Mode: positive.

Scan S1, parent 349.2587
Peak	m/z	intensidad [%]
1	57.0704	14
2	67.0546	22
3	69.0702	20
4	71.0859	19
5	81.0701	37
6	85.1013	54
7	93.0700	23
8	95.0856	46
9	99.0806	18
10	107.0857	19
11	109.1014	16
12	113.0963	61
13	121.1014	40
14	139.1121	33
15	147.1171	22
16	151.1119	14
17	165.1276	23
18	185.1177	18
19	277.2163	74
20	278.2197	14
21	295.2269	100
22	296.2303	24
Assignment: C18H37O6+; most likely C18H36O6 as [M+H]+. No structure assigned. Estimated probability 0.98. tR 3.5 min.
Peak formulas, by exact mass: 295.2269: C18H31O3+ | 277.2163: C18H29O2+ | 185.1177: C10H17O3+ | 165.1276: C11H17O+ | 151.1119: C10H15O+ | 147.1171: C11H15+ | 139.1121: C9H15O+ | 113.0963: C7H13O+ | 109.1014: C8H13+ | 107.0857: C8H11+ | 99.0806: C6H11O+ | 95.0856: C7H11+ | 93.0700: C7H9+ | 85.1013: C6H13+ | 81.0701: C6H9+ | 71.0859: C5H11+ | 69.0702: C5H9+ | 67.0546: C5H7+ | 57.0704: C4H9+
Structure candidates for C18H36O6 [M+H]+, most likely first: 9,10,12,13-Tetrahydroxyoctadecanoic acid, CCCCCC(O)C(O)CC(O)C(O)CCCCCCCC(=O)O (0.34) | Tetrasclerol E, CCCC(O)C(O)CCC(O)C(O)CCCCCCCCC(=O)O (0.06) | something else (0.60)

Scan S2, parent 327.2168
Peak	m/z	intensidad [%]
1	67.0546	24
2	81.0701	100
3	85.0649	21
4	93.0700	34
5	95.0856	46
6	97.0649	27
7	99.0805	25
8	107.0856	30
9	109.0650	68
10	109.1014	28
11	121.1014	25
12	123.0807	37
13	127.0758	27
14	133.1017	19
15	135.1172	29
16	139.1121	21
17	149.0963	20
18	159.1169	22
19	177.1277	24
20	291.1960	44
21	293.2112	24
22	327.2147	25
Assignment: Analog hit: FA 18:2;O3 | [M+H-H2O]+ | delta +15.9949 | +O. 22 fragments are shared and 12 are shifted. That gives C18H31O5+. The link is tentative. tR 3.8 min.
Peak formulas, by exact mass: 327.2147: precursor | 291.1960: C18H27O3+ | 177.1277: C12H17O+ | 159.1169: C12H15+ | 149.0963: C10H13O+ | 139.1121: C9H15O+ | 135.1172: C10H15+ | 133.1017: C10H13+ | 127.0758: C7H11O2+ | 123.0807: C8H11O+ | 109.1014: C8H13+ | 109.0650: C7H9O+ | 107.0856: C8H11+ | 99.0805: C6H11O+ | 97.0649: C6H9O+ | 95.0856: C7H11+ | 93.0700: C7H9+ | 85.0649: C5H9O+ | 81.0701: C6H9+ | 67.0546: C5H7+

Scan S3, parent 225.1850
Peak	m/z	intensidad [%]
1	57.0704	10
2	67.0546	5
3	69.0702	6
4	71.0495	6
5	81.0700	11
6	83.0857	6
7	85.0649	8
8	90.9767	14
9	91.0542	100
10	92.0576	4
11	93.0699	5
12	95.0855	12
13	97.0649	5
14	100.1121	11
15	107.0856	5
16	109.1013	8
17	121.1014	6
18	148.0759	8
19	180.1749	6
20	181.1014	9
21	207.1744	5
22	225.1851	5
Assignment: Composition C14H25O2+; not identified further. Estimated probability 0.99. tR 4.0 min.
Peak formulas, by exact mass: 225.1851: precursor | 207.1744: C14H23O+ | 109.1013: C8H13+ | 107.0856: C8H11+ | 97.0649: C6H9O+ | 95.0855: C7H11+ | 93.0699: C7H9+ | 91.0542: C7H7+ | 85.0649: C5H9O+ | 83.0857: C6H11+ | 81.0700: C6H9+ | 71.0495: C4H7O+ | 69.0702: C5H9+ | 67.0546: C5H7+ | 57.0704: C4H9+

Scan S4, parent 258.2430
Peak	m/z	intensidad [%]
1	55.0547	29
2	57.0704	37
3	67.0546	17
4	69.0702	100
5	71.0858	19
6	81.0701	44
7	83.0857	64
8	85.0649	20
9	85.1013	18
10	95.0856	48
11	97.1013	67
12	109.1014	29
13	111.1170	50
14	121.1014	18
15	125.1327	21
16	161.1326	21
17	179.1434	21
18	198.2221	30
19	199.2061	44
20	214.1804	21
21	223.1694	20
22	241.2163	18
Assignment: Composition C15H32NO2+; not identified further. Estimated probability 1.00. tR 3.7 min.
Peak formulas, by exact mass: 241.2163: C15H29O2+ | 214.1804: C12H24NO2+ | 199.2061: C13H27O+ | 198.2221: C13H28N+ | 125.1327: C9H17+ | 111.1170: C8H15+ | 109.1014: C8H13+ | 97.1013: C7H13+ | 95.0856: C7H11+ | 85.1013: C6H13+ | 85.0649: C5H9O+ | 83.0857: C6H11+ | 81.0701: C6H9+ | 71.0858: C5H11+ | 69.0702: C5H9+ | 67.0546: C5H7+ | 57.0704: C4H9+ | 55.0547: C4H7+

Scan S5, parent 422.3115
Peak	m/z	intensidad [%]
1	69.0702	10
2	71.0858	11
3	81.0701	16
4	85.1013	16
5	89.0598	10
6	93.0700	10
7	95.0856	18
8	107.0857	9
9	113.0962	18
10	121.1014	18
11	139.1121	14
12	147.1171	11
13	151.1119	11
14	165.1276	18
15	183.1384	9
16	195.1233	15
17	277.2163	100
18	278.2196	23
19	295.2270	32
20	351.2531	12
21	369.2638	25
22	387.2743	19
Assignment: C21H44NO7+; most likely C21H40O7 as [M+NH4]+. No structure assigned. Class: Fatty Acyls. Estimated probability 0.97. tR 3.9 min.
Peak formulas, by exact mass: 387.2743: C21H39O6+ | 369.2638: C21H37O5+ | 351.2531: C21H35O4+ | 295.2270: C18H31O3+ | 277.2163: C18H29O2+ | 195.1233: C8H19O5+ | 183.1384: C11H19O2+ | 165.1276: C11H17O+ | 151.1119: C10H15O+ | 147.1171: C11H15+ | 139.1121: C9H15O+ | 113.0962: C7H13O+ | 107.0857: C8H11+ | 95.0856: C7H11+ | 93.0700: C7H9+ | 89.0598: C4H9O2+ | 85.1013: C6H13+ | 81.0701: C6H9+ | 71.0858: C5H11+ | 69.0702: C5H9+

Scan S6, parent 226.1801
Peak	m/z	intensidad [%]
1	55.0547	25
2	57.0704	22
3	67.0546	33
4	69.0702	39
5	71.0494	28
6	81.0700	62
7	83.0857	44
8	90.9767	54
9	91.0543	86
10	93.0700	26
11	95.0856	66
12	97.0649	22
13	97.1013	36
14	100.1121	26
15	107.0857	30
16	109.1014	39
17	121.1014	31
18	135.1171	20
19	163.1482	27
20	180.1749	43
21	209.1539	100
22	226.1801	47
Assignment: Composition C13H24NO2+; not identified further. Estimated probability 0.98. tR 3.4 min.
Peak formulas, by exact mass: 226.1801: precursor | 209.1539: C13H21O2+ | 180.1749: C12H22N+ | 163.1482: C12H19+ | 135.1171: C10H15+ | 109.1014: C8H13+ | 107.0857: C8H11+ | 100.1121: C6H14N+ | 97.1013: C7H13+ | 97.0649: C6H9O+ | 95.0856: C7H11+ | 93.0700: C7H9+ | 91.0543: C7H7+ | 83.0857: C6H11+ | 81.0700: C6H9+ | 71.0494: C4H7O+ | 69.0702: C5H9+ | 67.0546: C5H7+ | 57.0704: C4H9+ | 55.0547: C4H7+

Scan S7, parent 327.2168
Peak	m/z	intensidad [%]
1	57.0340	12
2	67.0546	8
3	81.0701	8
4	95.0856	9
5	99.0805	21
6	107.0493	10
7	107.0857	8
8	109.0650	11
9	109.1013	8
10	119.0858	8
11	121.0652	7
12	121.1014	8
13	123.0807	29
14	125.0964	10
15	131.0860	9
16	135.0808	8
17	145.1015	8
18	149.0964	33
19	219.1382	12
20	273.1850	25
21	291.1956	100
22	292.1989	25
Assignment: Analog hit: FA 18:2;O3 | [M+H-H2O]+ | delta +15.9949 | +O. 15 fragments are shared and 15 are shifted. That gives C18H31O5+. Treat the relationship as a lead only. tR 3.5 min.
Peak formulas, by exact mass: 291.1956: C18H27O3+ | 273.1850: C18H25O2+ | 149.0964: C10H13O+ | 145.1015: C11H13+ | 135.0808: C9H11O+ | 131.0860: C10H11+ | 125.0964: C8H13O+ | 123.0807: C8H11O+ | 121.0652: C8H9O+ | 119.0858: C9H11+ | 109.1013: C8H13+ | 109.0650: C7H9O+ | 107.0857: C8H11+ | 107.0493: C7H7O+ | 99.0805: C6H11O+ | 95.0856: C7H11+ | 81.0701: C6H9+ | 67.0546: C5H7+

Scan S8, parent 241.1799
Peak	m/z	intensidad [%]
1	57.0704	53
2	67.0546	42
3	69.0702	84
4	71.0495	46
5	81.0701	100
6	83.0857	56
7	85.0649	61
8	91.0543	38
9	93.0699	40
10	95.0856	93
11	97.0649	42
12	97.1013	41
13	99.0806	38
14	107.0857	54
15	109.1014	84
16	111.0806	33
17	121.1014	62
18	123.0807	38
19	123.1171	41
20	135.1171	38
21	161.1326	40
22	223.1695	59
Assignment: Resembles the [M+H-H2O]+ spectrum of 8-hydroxy-8-(3-octyloxiran-2-yl)octanoic acid (CCCCCCCCC1OC1C(O)CCCCCCC(=O)O, m/z 297.2424); the precursor differs by -C4H8. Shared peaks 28, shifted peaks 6. That gives C14H25O3+. The formula is firmer than the structure. tR 3.8 min.
Peak formulas, by exact mass: 223.1695: C14H23O2+ | 161.1326: C12H17+ | 135.1171: C10H15+ | 123.1171: C9H15+ | 123.0807: C8H11O+ | 111.0806: C7H11O+ | 109.1014: C8H13+ | 107.0857: C8H11+ | 99.0806: C6H11O+ | 97.1013: C7H13+ | 97.0649: C6H9O+ | 95.0856: C7H11+ | 93.0699: C7H9+ | 91.0543: C7H7+ | 85.0649: C5H9O+ | 83.0857: C6H11+ | 81.0701: C6H9+ | 69.0702: C5H9+ | 67.0546: C5H7+ | 57.0704: C4H9+

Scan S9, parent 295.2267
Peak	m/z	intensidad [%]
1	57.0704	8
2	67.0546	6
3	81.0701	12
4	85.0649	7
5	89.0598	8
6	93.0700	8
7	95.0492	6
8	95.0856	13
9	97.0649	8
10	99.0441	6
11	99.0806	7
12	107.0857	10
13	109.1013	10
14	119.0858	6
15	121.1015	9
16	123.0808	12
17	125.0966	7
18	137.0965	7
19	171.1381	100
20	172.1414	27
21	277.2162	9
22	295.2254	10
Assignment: Composition C18H31O3+; not identified further. Estimated probability 1.00. Co-elutes with S5, which gives this ion as a fragment: possibly formed in the source. tR 3.9 min.
Peak formulas, by exact mass: 295.2254: precursor | 277.2162: C18H29O2+ | 171.1381: C10H19O2+ | 137.0965: C9H13O+ | 125.0966: C8H13O+ | 123.0808: C8H11O+ | 119.0858: C9H11+ | 109.1013: C8H13+ | 107.0857: C8H11+ | 99.0806: C6H11O+ | 99.0441: C5H7O2+ | 97.0649: C6H9O+ | 95.0856: C7H11+ | 95.0492: C6H7O+ | 93.0700: C7H9+ | 85.0649: C5H9O+ | 81.0701: C6H9+ | 67.0546: C5H7+ | 57.0704: C4H9+

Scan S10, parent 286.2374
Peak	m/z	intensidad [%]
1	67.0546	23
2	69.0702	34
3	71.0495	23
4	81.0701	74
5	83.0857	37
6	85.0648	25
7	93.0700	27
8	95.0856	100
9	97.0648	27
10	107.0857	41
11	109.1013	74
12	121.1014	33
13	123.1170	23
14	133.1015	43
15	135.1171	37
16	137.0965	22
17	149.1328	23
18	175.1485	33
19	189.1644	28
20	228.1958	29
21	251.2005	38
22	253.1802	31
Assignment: Composition C16H32NO3+; not identified further. Estimated probability 0.94. tR 3.8 min.
Peak formulas, by exact mass: 251.2005: C16H27O2+ | 228.1958: C13H26NO2+ | 189.1644: C14H21+ | 175.1485: C13H19+ | 149.1328: C11H17+ | 137.0965: C9H13O+ | 135.1171: C10H15+ | 133.1015: C10H13+ | 123.1170: C9H15+ | 109.1013: C8H13+ | 107.0857: C8H11+ | 97.0648: C6H9O+ | 95.0856: C7H11+ | 93.0700: C7H9+ | 85.0648: C5H9O+ | 83.0857: C6H11+ | 81.0701: C6H9+ | 71.0495: C4H7O+ | 69.0702: C5H9+ | 67.0546: C5H7+

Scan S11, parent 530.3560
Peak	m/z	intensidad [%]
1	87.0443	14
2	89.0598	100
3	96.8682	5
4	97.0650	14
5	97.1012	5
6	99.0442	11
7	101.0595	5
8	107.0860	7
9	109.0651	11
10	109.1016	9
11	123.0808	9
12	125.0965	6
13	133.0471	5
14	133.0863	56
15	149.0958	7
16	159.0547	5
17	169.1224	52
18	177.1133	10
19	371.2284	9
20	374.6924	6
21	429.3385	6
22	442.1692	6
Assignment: C24H52NO11+; most likely C24H48O11 as [M+NH4]+. No structure assigned. Class: Fatty Acyls. Estimated probability 0.94. tR 3.4 min.
Peak formulas, by exact mass: 371.2284: C16H35O9+ | 177.1133: C8H17O4+ | 169.1224: C10H17O2+ | 149.0958: C10H13O+ | 133.0863: C6H13O3+ | 125.0965: C8H13O+ | 123.0808: C8H11O+ | 109.1016: C8H13+ | 109.0651: C7H9O+ | 107.0860: C8H11+ | 101.0595: C5H9O2+ | 99.0442: C5H7O2+ | 97.1012: C7H13+ | 97.0650: C6H9O+ | 89.0598: C4H9O2+ | 87.0443: C4H7O2+

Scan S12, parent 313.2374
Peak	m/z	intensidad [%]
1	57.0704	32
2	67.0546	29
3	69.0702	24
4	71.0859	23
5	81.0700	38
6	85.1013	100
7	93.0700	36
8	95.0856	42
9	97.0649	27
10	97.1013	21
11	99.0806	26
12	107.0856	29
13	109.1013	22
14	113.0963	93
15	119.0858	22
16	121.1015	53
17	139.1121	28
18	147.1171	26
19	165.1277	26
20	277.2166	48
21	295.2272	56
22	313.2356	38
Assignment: Composition C18H33O4+; not identified further. Estimated probability 0.99. tR 3.5 min.
Peak formulas, by exact mass: 313.2356: precursor | 295.2272: C18H31O3+ | 277.2166: C18H29O2+ | 165.1277: C11H17O+ | 147.1171: C11H15+ | 139.1121: C9H15O+ | 119.0858: C9H11+ | 113.0963: C7H13O+ | 109.1013: C8H13+ | 107.0856: C8H11+ | 99.0806: C6H11O+ | 97.1013: C7H13+ | 97.0649: C6H9O+ | 95.0856: C7H11+ | 93.0700: C7H9+ | 85.1013: C6H13+ | 81.0700: C6H9+ | 71.0859: C5H11+ | 69.0702: C5H9+ | 67.0546: C5H7+ | 57.0704: C4H9+

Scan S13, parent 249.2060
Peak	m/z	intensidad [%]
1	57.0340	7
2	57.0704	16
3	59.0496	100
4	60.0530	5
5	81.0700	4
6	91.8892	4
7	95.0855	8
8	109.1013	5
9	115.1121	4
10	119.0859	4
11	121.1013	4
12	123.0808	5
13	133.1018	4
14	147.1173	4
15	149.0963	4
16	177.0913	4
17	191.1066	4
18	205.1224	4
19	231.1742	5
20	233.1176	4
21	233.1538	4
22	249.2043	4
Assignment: C13H29O4+; most likely C13H28O4 as [M+H]+. No structure assigned. Estimated probability 0.94. tR 3.4 min.
Peak formulas, by exact mass: 249.2043: precursor | 147.1173: C11H15+ | 123.0808: C8H11O+ | 109.1013: C8H13+ | 95.0855: C7H11+ | 59.0496: C3H7O+ | 57.0704: C4H9+ | 57.0340: C3H5O+
Structure candidates for C13H28O4 [M+H]+, most likely first: Tripropylene glycol butyl ether, CCCCOC(CC)OC(C)COC(O)CC (0.14) | CC(CO)OCC(C)OCC(C)OC(C)(C)C (0.09) | CC(O)COC(C)COC(C)COC(C)(C)C (0.06) | 1-[1-(1-butoxypropan-2-yloxy)propan-2-yloxy]propan-1-ol, CCCCOCC(C)OCC(C)OC(O)CC (0.06) | Tri(propylene glycol) butyl ether, CCCCOCC(C)OCC(C)OCC(C)O (0.04) | something else (0.61)

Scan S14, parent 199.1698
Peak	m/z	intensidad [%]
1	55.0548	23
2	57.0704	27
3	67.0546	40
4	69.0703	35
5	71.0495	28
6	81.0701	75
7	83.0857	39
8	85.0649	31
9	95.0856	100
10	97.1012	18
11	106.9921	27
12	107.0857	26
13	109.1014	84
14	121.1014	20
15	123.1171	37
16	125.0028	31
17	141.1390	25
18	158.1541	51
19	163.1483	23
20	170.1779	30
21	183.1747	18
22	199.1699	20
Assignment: Composition C12H23O2+; not identified further. Estimated probability 1.00. tR 3.8 min.
Peak formulas, by exact mass: 199.1699: precursor | 163.1483: C12H19+ | 123.1171: C9H15+ | 109.1014: C8H13+ | 107.0857: C8H11+ | 97.1012: C7H13+ | 95.0856: C7H11+ | 85.0649: C5H9O+ | 83.0857: C6H11+ | 81.0701: C6H9+ | 71.0495: C4H7O+ | 69.0703: C5H9+ | 67.0546: C5H7+ | 57.0704: C4H9+ | 55.0548: C4H7+

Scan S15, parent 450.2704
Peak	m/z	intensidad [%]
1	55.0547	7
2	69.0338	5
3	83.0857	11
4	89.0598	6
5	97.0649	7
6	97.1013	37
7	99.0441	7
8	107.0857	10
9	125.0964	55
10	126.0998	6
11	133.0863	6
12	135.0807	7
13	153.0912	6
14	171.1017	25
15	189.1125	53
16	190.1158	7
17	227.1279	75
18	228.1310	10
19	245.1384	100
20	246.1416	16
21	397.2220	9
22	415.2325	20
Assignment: Best ion formula, uncertain: C21H40NO9+. tR 4.0 min.
Peak formulas, by exact mass: 415.2325: C21H35O8+ | 397.2220: C21H33O7+ | 245.1384: C12H21O5+ | 227.1279: C12H19O4+ | 189.1125: C9H17O4+ | 171.1017: C9H15O3+ | 153.0912: C9H13O2+ | 135.0807: C9H11O+ | 133.0863: C6H13O3+ | 125.0964: C8H13O+ | 107.0857: C8H11+ | 99.0441: C5H7O2+ | 97.1013: C7H13+ | 97.0649: C6H9O+ | 89.0598: C4H9O2+ | 83.0857: C6H11+ | 69.0338: C4H5O+ | 55.0547: C4H7+

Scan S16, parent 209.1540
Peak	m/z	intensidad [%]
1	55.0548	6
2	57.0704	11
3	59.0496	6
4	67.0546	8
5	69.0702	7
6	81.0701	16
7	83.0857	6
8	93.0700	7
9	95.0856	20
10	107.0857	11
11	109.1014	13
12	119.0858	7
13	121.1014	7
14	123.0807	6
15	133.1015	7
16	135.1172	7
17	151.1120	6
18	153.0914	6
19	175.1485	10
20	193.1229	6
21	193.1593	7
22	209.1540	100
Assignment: Composition C13H21O2+; not identified further. Estimated probability 0.94. tR 3.7 min.
Peak formulas, by exact mass: 209.1540: precursor | 193.1229: C12H17O2+ | 153.0914: C9H13O2+ | 151.1120: C10H15O+ | 135.1172: C10H15+ | 133.1015: C10H13+ | 123.0807: C8H11O+ | 119.0858: C9H11+ | 109.1014: C8H13+ | 107.0857: C8H11+ | 95.0856: C7H11+ | 93.0700: C7H9+ | 83.0857: C6H11+ | 81.0701: C6H9+ | 69.0702: C5H9+ | 67.0546: C5H7+ | 59.0496: C3H7O+ | 57.0704: C4H9+ | 55.0548: C4H7+

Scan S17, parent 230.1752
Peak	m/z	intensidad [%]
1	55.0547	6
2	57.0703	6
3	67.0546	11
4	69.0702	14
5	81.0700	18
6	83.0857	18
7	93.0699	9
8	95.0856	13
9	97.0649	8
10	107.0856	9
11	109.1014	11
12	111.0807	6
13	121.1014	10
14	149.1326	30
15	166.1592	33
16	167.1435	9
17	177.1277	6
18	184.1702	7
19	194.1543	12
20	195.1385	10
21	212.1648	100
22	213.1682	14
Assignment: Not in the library, but it fragments like Dodecanedioic acid (O=C(O)CCCCCCCCCCC(=O)O) offset by -0.9840 = +HN -O. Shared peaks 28, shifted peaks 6. Formula C12H23NO3, [M+H]+. Most simply O replaced by NH (such as acid to amide), position undetermined. Treat the relationship as a lead only. tR 3.4 min.
Peak formulas, by exact mass: 212.1648: C12H22NO2+ | 195.1385: C12H19O2+ | 194.1543: C12H20NO+ | 184.1702: C11H22NO+ | 177.1277: C12H17O+ | 167.1435: C11H19O+ | 166.1592: C11H20N+ | 149.1326: C11H17+ | 111.0807: C7H11O+ | 109.1014: C8H13+ | 107.0856: C8H11+ | 97.0649: C6H9O+ | 95.0856: C7H11+ | 93.0699: C7H9+ | 83.0857: C6H11+ | 81.0700: C6H9+ | 69.0702: C5H9+ | 67.0546: C5H7+ | 57.0703: C4H9+ | 55.0547: C4H7+

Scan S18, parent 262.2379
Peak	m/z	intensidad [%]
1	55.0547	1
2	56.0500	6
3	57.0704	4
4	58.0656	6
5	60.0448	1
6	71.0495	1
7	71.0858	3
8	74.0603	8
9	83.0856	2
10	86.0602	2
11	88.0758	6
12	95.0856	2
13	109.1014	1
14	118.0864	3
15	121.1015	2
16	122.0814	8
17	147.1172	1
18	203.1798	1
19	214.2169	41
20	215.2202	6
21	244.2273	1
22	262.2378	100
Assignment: Composition C14H32NO3+; not identified further. Estimated probability 0.98. tR 3.6 min.
Peak formulas, by exact mass: 262.2378: precursor | 214.2169: C13H28NO+ | 122.0814: C4H12NO3+ | 118.0864: C5H12NO2+ | 95.0856: C7H11+ | 88.0758: C4H10NO+ | 86.0602: C4H8NO+ | 83.0856: C6H11+ | 74.0603: C3H8NO+ | 71.0858: C5H11+ | 58.0656: C3H8N+ | 57.0704: C4H9+ | 56.0500: C3H6N+

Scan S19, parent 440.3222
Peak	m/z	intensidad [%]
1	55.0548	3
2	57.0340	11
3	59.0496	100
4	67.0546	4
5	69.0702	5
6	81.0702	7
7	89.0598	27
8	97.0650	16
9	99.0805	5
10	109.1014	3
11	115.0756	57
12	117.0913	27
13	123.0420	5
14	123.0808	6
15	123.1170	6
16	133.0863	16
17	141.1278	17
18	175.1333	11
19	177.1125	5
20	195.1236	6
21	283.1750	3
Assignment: C21H46NO8+; most likely C21H42O8 as [M+NH4]+. No structure assigned. Estimated probability 0.94. tR 3.7 min.
Peak formulas, by exact mass: 195.1236: C8H19O5+ | 177.1125: C8H17O4+ | 175.1333: C9H19O3+ | 141.1278: C9H17O+ | 133.0863: C6H13O3+ | 123.1170: C9H15+ | 123.0808: C8H11O+ | 117.0913: C6H13O2+ | 115.0756: C6H11O2+ | 99.0805: C6H11O+ | 97.0650: C6H9O+ | 89.0598: C4H9O2+ | 81.0702: C6H9+ | 69.0702: C5H9+ | 67.0546: C5H7+ | 59.0496: C3H7O+ | 57.0340: C3H5O+
Structure candidates for C21H42O8 [M+NH4]+, most likely first: CC(O)COC(C)COC(C)COC(C)COC(C)COC(C)COCC1CO1 (in silico) (0.10) | CC(=O)COC(C)COC(C)COC(C)COC(C)COC(C)COC(C)CO (in silico) (0.03) | something else (0.87)

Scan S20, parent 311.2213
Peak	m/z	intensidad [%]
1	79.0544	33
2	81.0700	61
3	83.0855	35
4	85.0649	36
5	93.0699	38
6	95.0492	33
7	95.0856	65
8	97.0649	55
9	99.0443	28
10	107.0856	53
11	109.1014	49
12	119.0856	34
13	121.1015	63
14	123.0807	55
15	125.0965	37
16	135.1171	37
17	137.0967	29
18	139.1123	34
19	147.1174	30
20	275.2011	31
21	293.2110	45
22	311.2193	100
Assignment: Unassigned. tR 3.8 min.

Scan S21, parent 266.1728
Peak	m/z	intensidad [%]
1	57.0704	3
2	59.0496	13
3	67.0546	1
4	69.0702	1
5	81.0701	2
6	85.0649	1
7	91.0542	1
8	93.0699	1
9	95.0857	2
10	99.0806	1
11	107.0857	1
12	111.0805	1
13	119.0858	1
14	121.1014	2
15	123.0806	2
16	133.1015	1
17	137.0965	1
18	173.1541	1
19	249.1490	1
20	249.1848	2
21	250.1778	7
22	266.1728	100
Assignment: Composition C13H25NNaO3+; not identified further. This ion alone may not settle the call. Estimated probability 0.96. tR 3.7 min.
Peak formulas, by exact mass: 266.1728: precursor | 173.1541: C10H21O2+ | 137.0965: C9H13O+ | 133.1015: C10H13+ | 123.0806: C8H11O+ | 119.0858: C9H11+ | 111.0805: C7H11O+ | 107.0857: C8H11+ | 99.0806: C6H11O+ | 95.0857: C7H11+ | 93.0699: C7H9+ | 91.0542: C7H7+ | 85.0649: C5H9O+ | 81.0701: C6H9+ | 69.0702: C5H9+ | 67.0546: C5H7+ | 59.0496: C3H7O+ | 57.0704: C4H9+

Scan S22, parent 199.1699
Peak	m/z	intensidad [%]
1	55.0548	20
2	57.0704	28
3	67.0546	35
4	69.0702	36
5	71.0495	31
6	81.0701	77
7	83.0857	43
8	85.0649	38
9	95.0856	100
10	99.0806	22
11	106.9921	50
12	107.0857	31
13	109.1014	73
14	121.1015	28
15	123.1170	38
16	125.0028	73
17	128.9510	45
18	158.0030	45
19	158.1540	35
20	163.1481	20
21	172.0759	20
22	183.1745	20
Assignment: Composition C12H23O2+; not identified further. Estimated probability 1.00. tR 3.4 min.
Peak formulas, by exact mass: 163.1481: C12H19+ | 123.1170: C9H15+ | 109.1014: C8H13+ | 107.0857: C8H11+ | 99.0806: C6H11O+ | 95.0856: C7H11+ | 85.0649: C5H9O+ | 83.0857: C6H11+ | 81.0701: C6H9+ | 71.0495: C4H7O+ | 69.0702: C5H9+ | 67.0546: C5H7+ | 57.0704: C4H9+ | 55.0548: C4H7+

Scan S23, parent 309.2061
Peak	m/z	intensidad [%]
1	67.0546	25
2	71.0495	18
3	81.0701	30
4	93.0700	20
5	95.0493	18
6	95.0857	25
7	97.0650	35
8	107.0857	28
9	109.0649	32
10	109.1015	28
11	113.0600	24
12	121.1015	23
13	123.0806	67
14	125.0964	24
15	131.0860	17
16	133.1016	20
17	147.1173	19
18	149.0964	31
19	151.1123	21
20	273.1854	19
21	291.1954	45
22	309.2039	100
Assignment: No confident match or formula. tR 3.5 min.

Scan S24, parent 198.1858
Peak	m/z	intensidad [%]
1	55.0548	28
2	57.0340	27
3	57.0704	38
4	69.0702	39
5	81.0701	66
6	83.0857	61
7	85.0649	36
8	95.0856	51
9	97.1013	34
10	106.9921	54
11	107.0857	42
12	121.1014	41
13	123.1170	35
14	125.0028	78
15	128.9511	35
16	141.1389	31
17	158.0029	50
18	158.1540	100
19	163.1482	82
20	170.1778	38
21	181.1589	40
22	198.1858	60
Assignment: Composition C12H24NO+; not identified further. Estimated probability 1.00. tR 3.7 min.
Peak formulas, by exact mass: 198.1858: precursor | 181.1589: C12H21O+ | 163.1482: C12H19+ | 158.1540: C9H20NO+ | 123.1170: C9H15+ | 107.0857: C8H11+ | 97.1013: C7H13+ | 95.0856: C7H11+ | 85.0649: C5H9O+ | 83.0857: C6H11+ | 81.0701: C6H9+ | 69.0702: C5H9+ | 57.0704: C4H9+ | 57.0340: C3H5O+ | 55.0548: C4H7+

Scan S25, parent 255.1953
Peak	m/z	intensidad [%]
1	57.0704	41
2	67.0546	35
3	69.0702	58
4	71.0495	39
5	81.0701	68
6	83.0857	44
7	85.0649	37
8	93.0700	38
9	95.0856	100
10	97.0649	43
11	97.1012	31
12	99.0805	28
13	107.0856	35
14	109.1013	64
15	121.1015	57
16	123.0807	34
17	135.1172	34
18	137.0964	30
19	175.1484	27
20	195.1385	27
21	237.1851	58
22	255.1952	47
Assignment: Composition C15H27O3+; not identified further. Estimated probability 1.00. tR 4.0 min.
Peak formulas, by exact mass: 255.1952: precursor | 237.1851: C15H25O2+ | 195.1385: C12H19O2+ | 175.1484: C13H19+ | 137.0964: C9H13O+ | 135.1172: C10H15+ | 123.0807: C8H11O+ | 109.1013: C8H13+ | 107.0856: C8H11+ | 99.0805: C6H11O+ | 97.1012: C7H13+ | 97.0649: C6H9O+ | 95.0856: C7H11+ | 93.0700: C7H9+ | 85.0649: C5H9O+ | 83.0857: C6H11+ | 81.0701: C6H9+ | 71.0495: C4H7O+ | 69.0702: C5H9+ | 67.0546: C5H7+ | 57.0704: C4H9+

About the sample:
Instrument: Q Exactive
Run type: blank
Project: Mono-Colonized GF Reporter Mice
Repository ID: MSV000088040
